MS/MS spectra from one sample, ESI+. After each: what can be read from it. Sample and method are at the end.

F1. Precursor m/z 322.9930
81.0345:10 <C5H5O+>
98.9851:31 <H4O4P+>
99.0450:7 <C5H7O2+>
109.0291:97 <C6H5O2+>
110.0324:7
127.0396:100 <C6H7O3+>
128.0428:6
188.9956:4
207.0062:77
208.0096:5
225.0159:4
Annotation: The ion is C6H13O11P2+. RT 1.1 min.
Candidates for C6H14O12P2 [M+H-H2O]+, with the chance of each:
- Fosfructose, O=P(O)(O)OCC1OC(O)(COP(=O)(O)O)C(O)C1O, p=0.30
- 1,6-di-O-phosphono-fructose, O=C(COP(=O)(O)O)C(O)C(O)C(O)COP(=O)(O)O, p=0.07
- other, p=0.63

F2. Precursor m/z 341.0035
81.0345:23 <C5H5O+>
98.9851:75 <H4O4P+>
99.0448:11 <C5H7O2+>
109.0292:88 <C6H5O2+>
110.0323:5
127.0397:100 <C6H7O3+>
128.0432:7
131.0454:4
207.0064:71
208.0097:5
225.0176:13
243.0275:4
304.9831:4
322.9946:10 <C6H13O11P2+>
341.0045:5 <precursor>
Annotation: C6H15O12P2+; most likely C6H14O12P2 as [M+H]+. No structure assigned. RT 1.1 min.
Candidates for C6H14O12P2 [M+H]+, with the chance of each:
- 1,6-di-O-phosphono-fructose, O=C(COP(=O)(O)O)C(O)C(O)C(O)COP(=O)(O)O, p=0.16
- Fosfructose, O=P(O)(O)OCC1OC(O)(COP(=O)(O)O)C(O)C1O, p=0.14
- 1D-Myo-inositol 1,3-bisphosphate, O=P(O)(O)OC1C(O)C(O)C(O)C(OP(=O)(O)O)C1O, p=0.09
- Glucose-1,6-diphosphate, O=P(O)(O)OCC1OC(OP(=O)(O)O)C(O)C(O)C1O, p=0.07
- O=P(O)(O)OCC1OC(O)C(OP(=O)(O)O)C(O)C1O (in silico), p=0.04
- other, p=0.50

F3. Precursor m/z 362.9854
88.0767:11
109.0293:6 <C6H5O2+>
120.9667:34
149.0212:3
167.0323:3
185.0431:6 <C6H10NaO5+>
192.9878:10 <C3H7NaO6P+>
200.9335:30 <H4NaO7P2+>
228.9883:33 <CH11O9P2+>
236.9418:11
246.9986:39
254.9520:13
265.0092:66 <C6H11NaO8P+>
266.0126:5
283.0199:30 <C6H13NaO9P+>
308.9565:4
326.9635:4
344.9757:100 <C6H12NaO11P2+>
345.9780:6
362.9864:23 <precursor>
Annotation: The ion is C6H14NaO12P2+. Class: Organooxygen compounds. RT 1.1 min.

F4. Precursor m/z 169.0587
114.8810:3
124.0370:5 <C4H7NNaO2+>
151.0484:100 <C5H8N2NaO2+>
152.0324:47 <C5H7NNaO3+>
169.0582:14 <precursor>
Annotation: [M+Na]+ of C5H10N2O3: Glutamine, NC(=O)CCC(N)C(=O)O. RT 1.3 min.
Candidates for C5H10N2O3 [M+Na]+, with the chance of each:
- Glutamine, NC(=O)CCC(N)C(=O)O, p=0.94
- other, p=0.06

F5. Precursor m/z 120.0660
56.0506:51 <C3H6N+>
72.0817:4
74.0611:100 <C3H8NO+>
84.0452:4
100.1132:8
102.0558:24 <C4H8NO2+>
118.1233:19
120.0660:7 <precursor>
Annotation: C4H10NO3+; most likely C4H9NO3 as [M+H]+. No structure assigned. Class: Carboxylic acids and derivatives. RT 1.3 min.
Candidates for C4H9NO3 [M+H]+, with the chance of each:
- threonine, CC(O)C(N)C(=O)O, p=0.16
- other, p=0.84

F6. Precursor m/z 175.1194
60.0567:72
70.0662:71 <C4H8N+>
71.0694:3
72.0818:5 <C4H10N+>
86.9937:4
112.0877:7 <C5H10N3+>
116.0712:64 <C5H10NO2+ from *CCCC(N)C(=O)O>
129.1030:3
130.0981:23 <C5H12N3O+>
134.0196:13
157.1089:5 <C6H13N4O+>
158.0929:23 <C6H12N3O2+>
175.1195:100 <precursor>
Annotation: Putatively Arginine (C6H14N4O2, [M+H]+): N=C(N)NCCCC(N)C(=O)O. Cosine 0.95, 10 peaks. RT 1.3 min.

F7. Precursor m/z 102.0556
55.0552:13
56.0506:64 <C3H6N+>
56.9658:4
57.0346:5 <C3H5O+>
58.0662:43 <C3H8N+>
58.9618:5
58.9989:6
60.0455:64 <C2H6NO+>
60.0817:4
60.9587:20
60.9966:5
72.0817:5
72.9332:3
83.0501:4
83.0863:5
84.0453:51 <C4H6NO+>
85.0293:100 <C4H5O2+>
86.0608:3
86.0974:13
100.0253:15
100.0764:7
102.0558:38 <precursor>
Annotation: The ion is C4H8NO2+. RT 1.4 min.

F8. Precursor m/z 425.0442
122.0719:100 <C6H8N3+>
123.0754:7
126.0380:12 <C6H8NS+>
224.0143:4
303.9809:12
Annotation: The ion is C12H19N4O7P2S+. RT 1.5 min.
Candidates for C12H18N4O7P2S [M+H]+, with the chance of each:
- Thiamine pyrophosphate, Cc1ncc(C[n+]2csc(CCOP(=O)([O-])OP(=O)(O)O)c2C)c(N)n1, p=0.30
- other, p=0.70

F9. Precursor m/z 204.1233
60.0819:22 <C3H10N+>
68.9981:6 <C3HO2+>
85.0293:100 <C4H5O2+>
86.0326:3
87.0086:3
105.0190:21 <C3H5O4+>
115.0396:11 <C5H7O3+>
129.0189:30
133.0502:76 <C5H9O4+>
134.0535:6
144.1024:4
145.0501:21 <C6H9O4+>
147.0569:3
157.0500:89
158.0534:10
204.1240:68 <precursor>
Annotation: The ion is C9H18NO4+. RT 1.5 min.
Candidates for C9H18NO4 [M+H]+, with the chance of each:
- Acetylcarnitine, CC(=O)OC(CC(=O)O)C[N+](C)(C)C, p=0.23
- other, p=0.77

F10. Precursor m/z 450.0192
92.0432:3
97.0293:16 <C5H5O2+>
136.0621:21
198.9775:4 <C5H5NaO5P+>
200.9335:100
216.9884:25 <C5H7NaO6P+>
250.0940:27 <C8H13N5NaO3+>
296.9531:6
331.0632:4
332.0591:10
349.0731:5
350.0701:10
Annotation: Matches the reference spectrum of Adenosine 5'-diphosphate. Formula C10H15N5O10P2, ion [M+Na]+, structure O=P(O)(OCC1OC(n2cnc3c(N)ncnc32)C(O)C1O)OP(=O)(O)O. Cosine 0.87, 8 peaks. RT 1.5 min.

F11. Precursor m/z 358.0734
58.9960:4 <C2H3S+>
76.0226:62 <C2H6NS+>
82.8959:3
84.0452:17 <C4H6NO+>
92.0448:4
108.0125:5 <C2H6NO2S+>
126.0222:16 <C2H8NO3S+>
130.0506:14 <C5H8NO3+>
142.0327:12 <C6H8NOS+>
170.0272:3
197.7911:3
212.0057:100 <C5H10NO4S2+>
213.0068:7
215.0461:4
229.0319:52 <C5H13N2O4S2+>
233.0601:15 <C8H13N2O4S+>
295.0418:5 <C9H15N2O5S2+>
341.0437:4
349.8311:3
Annotation: C10H20N3O7S2+; most likely C10H19N3O7S2 as [M+H]+. No structure assigned. RT 1.6 min.
Candidates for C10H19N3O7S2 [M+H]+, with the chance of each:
- NC(CCC(=O)NC(CS)C(=O)NCCS(=O)(=O)O)C(=O)O (in silico), p=0.22
- other, p=0.78

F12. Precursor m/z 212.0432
70.0662:4
90.0559:100 <C3H8NO2+>
111.0082:7
114.0669:73 <C4H8N3O+>
115.0508:4 <C4H7N2O2+>
122.9960:19
123.9801:10 <CH3NO4P+>
132.0774:5 <C4H10N3O2+>
139.0033:62
157.0138:25
167.0219:4 <C3H8N2O4P+>
185.0453:4
194.0331:8 <C4H9N3O4P+>
195.0178:16 <C4H8N2O5P+>
212.0441:73 <precursor>
Annotation: [M+H]+ of C4H10N3O5P. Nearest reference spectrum Phosphocreatine, C(C(=O)O)N(C)C(=N)NP(=O)(O)O; the fit is partial, so an isomer is as likely. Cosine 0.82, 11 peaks. RT 1.6 min.

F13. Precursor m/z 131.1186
60.0455:3 <C2H6NO+>
72.0454:12 <C3H6NO+>
72.0818:62 <C4H10N+ from *CCCCN>
73.0852:7
86.0973:6 <C5H12N+>
114.0920:100 <C6H12NO+>
115.0953:18
116.0986:10
131.1185:13 <precursor>
Annotation: Level 2: N-acetylputrescine | C6H14N2O | [M+H]+ | CC(=O)NCCCCN. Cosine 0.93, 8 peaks. RT 1.7 min.

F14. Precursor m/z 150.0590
56.0506:22 <C3H6N+>
57.0541:3
61.0118:40 <C2H5S+>
74.0247:6 <C2H4NO2+>
74.0611:6 <C3H8NO+>
84.0453:3 <C4H6NO+>
87.0272:9 <C4H7S+>
102.0558:29 <C4H8NO2+>
104.0537:100 <C4H10NS+>
105.0574:6
106.0494:6
133.0325:63 <C5H9O2S+>
134.0359:5
135.0282:4
150.0589:12 <precursor>
Annotation: Methionine, C5H11NO2S, [M+H]+, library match (level 2). SMILES CSCCC(N)C(=O)O. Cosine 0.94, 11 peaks. RT 1.8 min.

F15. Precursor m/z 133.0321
58.9961:6 <C2H3S+>
61.0118:56 <C2H5S+>
72.0454:3
72.0818:17
74.9909:4 <C2H3OS+>
75.0274:4 <C3H7S+>
77.0066:4
85.0117:6 <C4H5S+>
85.0293:14 <C4H5O2+>
87.0272:100 <C4H7S+>
105.0013:6 <C3H5O2S+>
105.0376:6 <C4H9OS+>
114.0920:29
115.0953:3
131.1187:3
133.0325:51 <precursor>
Annotation: C5H9O2S+; most likely C5H8O2S as [M+H]+. No structure assigned. RT 1.8 min.
Candidates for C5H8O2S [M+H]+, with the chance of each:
- 3-methylsulfanyloxolan-2-one, CSC1CCOC1=O, p=0.42
- other, p=0.58

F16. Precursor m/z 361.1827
57.9067:2
60.0566:2
70.0661:23 <C4H8N+>
74.0611:2 <C3H8NO+>
81.9359:2
86.0564:2
92.0404:3
92.0451:2
100.0516:18 <C3H6N3O+>
112.0402:3 <C5H6NO2+>
112.0877:16 <C5H10N3+>
113.0715:4 <C5H9N2O+>
115.0869:12 <C5H11N2O+>
116.0711:12 <C5H10NO2+>
129.1031:5 <C6H13N2O+>
130.0507:9 <C5H8NO3+>
130.0871:3 <C6H12NO2+>
147.1131:5 <C6H15N2O2+>
158.0931:47 <C6H12N3O2+>
159.0959:3
169.0608:10 <C7H9N2O3+>
172.1082:13 <C7H14N3O2+>
173.0921:5 <C7H13N2O3+>
175.1197:35 <C6H15N4O2+>
198.0892:4 <C8H12N3O3+>
215.1152:41 <C8H15N4O3+>
248.1599:3
283.1406:3 <C12H19N4O4+>
308.1364:5 <C13H18N5O4+>
313.1606:3
325.1603:4
326.1458:3 <C13H20N5O5+>
343.1728:11 <C13H23N6O5+>
361.1838:100 <precursor>
Annotation: C13H25N6O6+; most likely C13H24N6O6 as [M+H]+. No structure assigned. RT 1.8 min.

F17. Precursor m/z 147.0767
58.0663:5 <C3H8N+>
72.0819:100 <C4H10N+>
73.0851:6
75.0927:7 <C3H11N2+>
84.0453:36 <C4H6NO+>
84.0817:8
86.0973:10
102.0559:7 <C4H8NO2+>
112.1128:25
128.1077:5
129.1393:14
130.0506:23 <C5H8NO3+>
145.1343:4
Annotation: The ion is C5H11N2O3+. RT 1.9 min.
Candidates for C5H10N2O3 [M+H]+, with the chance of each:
- Glutamine, NC(=O)CCC(N)C(=O)O, p=0.30
- 2-(3-aminopropylamino)-2-oxoacetic acid, NCCCNC(=O)C(=O)O (in silico), p=0.05
- other, p=0.65

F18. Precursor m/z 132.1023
61.0117:16
69.0710:4 <C5H9+>
72.0454:6 <C3H6NO+>
72.0819:39 <C4H10N+>
74.0246:6 <C2H4NO2+>
84.0453:7 <C4H6NO+>
86.0974:100 <C5H12N+>
87.0272:22
88.0402:5 <C3H6NO2+>
90.0560:15 <C3H8NO2+>
114.0920:60 <C6H12NO+>
115.0951:7
130.1596:6
Annotation: The ion is C6H14NO2+. RT 1.9 min.

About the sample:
Organism: Homo sapiens
MS platform: Q Exactive
Material: cultured cells
Title: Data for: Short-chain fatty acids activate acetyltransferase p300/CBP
